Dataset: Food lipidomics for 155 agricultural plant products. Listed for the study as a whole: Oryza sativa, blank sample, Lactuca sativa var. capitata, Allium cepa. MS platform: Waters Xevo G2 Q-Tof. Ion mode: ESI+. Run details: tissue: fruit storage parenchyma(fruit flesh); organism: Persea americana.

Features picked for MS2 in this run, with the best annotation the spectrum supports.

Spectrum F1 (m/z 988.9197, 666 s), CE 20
Main peaks (over 10%): [689.6404 [C45H85O4+], 603.5336 [C39H71O4+], 690.6449, 988.9194 [precursor], 604.5359, 691.6481]
Other peaks (up to 10%): [575.5115, 717.6805 [C47H89O4+], 575.4918, 576.4969 [C36H66NO4+], 718.6927]
ID: triacylglycerol; TG 60:2; C63H118O6; [M+NH4]+.

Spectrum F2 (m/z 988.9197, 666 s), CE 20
Main peaks (over 10%): [689.6406 [C45H85O4+], 603.5357 [C39H71O4+], 690.6447, 988.9268 [precursor], 604.5378, 575.5007 [C37H67O4+]]
Other peaks (up to 10%): [605.5422, 717.6860, 717.6577, 265.2562, 691.6609 [C45H87O4+], 718.6716 [C46H88NO4+], 123.1034, 576.5094, 576.4874]
ID: Lipid: TG 60:2 (C63H118O6, [M+NH4]+).

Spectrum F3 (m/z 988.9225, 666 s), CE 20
Main peaks (over 10%): [689.6400 [C45H85O4+], 603.5322 [C39H71O4+], 690.6419 [C44H84NO4+], 988.9236 [precursor], 575.4969, 717.6744 [C47H89O4+], 604.5377, 691.6538, 576.5075 [C37H68O4+•]]
Other peaks (up to 10%): [718.6800, 265.2509 [C18H33O+], 717.6422 [C46H85O5+], 605.5447]
ID: Composition C63H122NO6+; not identified further. Class: Glycerolipids.

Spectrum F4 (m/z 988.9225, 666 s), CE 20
Main peaks (over 10%): [689.6434 [C45H85O4+], 603.5302, 690.6448, 988.9124, 575.4985, 604.5324, 717.6794 [C47H89O4+], 718.6830, 691.6549]
Other peaks (up to 10%): [717.6497, 576.4987 [C36H66NO4+], 265.2542 [C18H33O+], 576.5251]
ID: [M+NH4]+ of TG 60:2, C63H118O6 (rule-based lipid annotation).

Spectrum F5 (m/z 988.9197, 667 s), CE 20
Main peaks (over 10%): [689.6404 [C45H85O4+], 690.6401 [C44H84NO4+], 603.5334 [C39H71O4+], 575.4969, 988.9211 [precursor], 604.5251, 691.6491, 717.6691, 576.4927, 718.6807]
Other peaks (up to 10%): [575.5215 [C34H71O6+], 605.9836, 265.2549, 605.5482 [C39H73O4+], 169.1417]
ID: Composition C63H122NO6+; not identified further. Class: Glycerolipids.

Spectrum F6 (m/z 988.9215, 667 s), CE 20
Main peaks (over 10%): [689.6422 [C45H85O4+], 603.5302, 575.5007 [C37H67O4+], 690.6418 [C44H84NO4+], 988.9164 [precursor], 717.6601 [C46H87NO4+•], 604.5329, 603.5566 [C36H75O6+], 718.6799]
Other peaks (up to 10%): [576.5004 [C36H66NO4+], 717.6890, 691.6533]
ID: Composition C63H122NO6+; not identified further. Class: Glycerolipids.

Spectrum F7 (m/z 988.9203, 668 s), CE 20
Main peaks (over 10%): [689.6423 [C45H85O4+], 690.6432 [C44H84NO4+], 603.5388 [C39H71O4+], 575.5001 [C37H67O4+], 988.9234 [precursor], 717.6677 [C46H87NO4+•], 603.5118, 718.6805, 691.6447, 604.5418, 576.4929]
Other peaks (up to 10%): [576.5223 [C33H70NO6+], 575.4583, 689.7002]
ID: Composition C63H122NO6+; not identified further. Class: Glycerolipids.

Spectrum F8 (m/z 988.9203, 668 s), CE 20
Main peaks (over 10%): [689.6418 [C45H85O4+], 575.4959, 988.9181 [precursor], 690.6489, 603.5342 [C39H71O4+], 717.6677 [C46H87NO4+•], 604.5364, 576.5079 [C37H68O4+•], 718.6758, 691.6562 [C45H87O4+]]
Other peaks (up to 10%): [604.5115, 690.3332, 691.6332, 715.6660, 237.2225 [C16H29O+]]
ID: Composition C63H122NO6+; not identified further. Class: Glycerolipids.

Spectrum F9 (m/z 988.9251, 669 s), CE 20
Main peaks (over 10%): [689.6420 [C45H85O4+], 988.9158 [precursor], 717.6725 [C47H89O4+], 575.5026 [C37H67O4+], 603.5391, 690.6399 [C44H84NO4+], 576.5067, 575.5239 [C34H71O6+], 691.6373, 577.4921, 690.6687, 604.5323 [C38H70NO4+], 692.6506 [C44H86NO4+]]
Other peaks (up to 10%): [553.6453, 691.6625 [C45H87O4+], 718.6525, 715.6505, 604.5650 [C39H74NO3+], 718.6840, 715.6802 [C44H91O6+], 716.6559 [C46H86NO4+], 135.1182, 719.6624, 605.5322, 719.6902 [C47H91O4+]]
ID: The ion is best explained as C63H122NO6+.

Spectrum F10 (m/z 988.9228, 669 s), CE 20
Main peaks (over 10%): [689.6425 [C45H85O4+], 575.4931 [C36H65NO4+•], 988.9214 [precursor], 690.6491, 717.6677 [C46H87NO4+•], 718.6780, 691.6531, 576.5016 [C36H66NO4+], 603.5280, 604.5320 [C38H70NO4+], 603.5486, 715.6525, 692.6593]
Other peaks (up to 10%): [716.6417, 576.4750, 718.6431, 576.5339 [C37H70NO3+], 163.1456, 715.6887, 716.6802 [C43H90NO6+], 324.2917 [C20H38NO2+], 265.2568, 689.6952, 372.1761, 719.6902 [C47H91O4+], 465.3907, 208.1812]
ID: Composition C63H122NO6+; not identified further. Class: Glycerolipids.

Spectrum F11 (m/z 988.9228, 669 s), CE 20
Main peaks (over 10%): [689.6440 [C45H85O4+], 988.9268 [precursor], 575.4880 [C36H65NO4+•], 690.6423 [C44H84NO4+], 575.5129, 717.6686, 603.5352 [C39H71O4+], 576.5022 [C36H66NO4+], 691.6519, 689.6761 [C46H89O3+], 715.6527, 604.5322 [C38H70NO4+], 717.6950, 692.6613, 718.6945, 603.4831, 716.6645 [C47H88O4+•], 605.5422, 719.6869 [C47H91O4+], 718.6577, 577.5062]
Other peaks (up to 10%): [716.6292, 265.2523 [C18H33O+], 135.1254, 691.6940 [C46H91O3+], 123.1171, 263.2451, 319.2633 [C21H35O2+]]
ID: Composition C63H122NO6+; not identified further. Class: Glycerolipids.

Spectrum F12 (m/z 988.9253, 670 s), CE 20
Main peaks (over 10%): [689.6440 [C45H85O4+], 575.5055 [C37H67O4+], 603.5317 [C39H71O4+], 576.5068, 717.6792 [C47H89O4+], 690.6421 [C44H84NO4+], 691.6445, 718.6838, 715.6604 [C47H87O4+], 604.5220, 716.6732 [C43H90NO6+]]
Other peaks (up to 10%): [716.6430, 692.6334, 718.6364 [C45H84NO5+], 691.6937 [C46H91O3+], 604.5519 [C35H74NO6+], 692.6867, 691.2142]
ID: Composition C63H122NO6+; not identified further. Class: Glycerolipids.
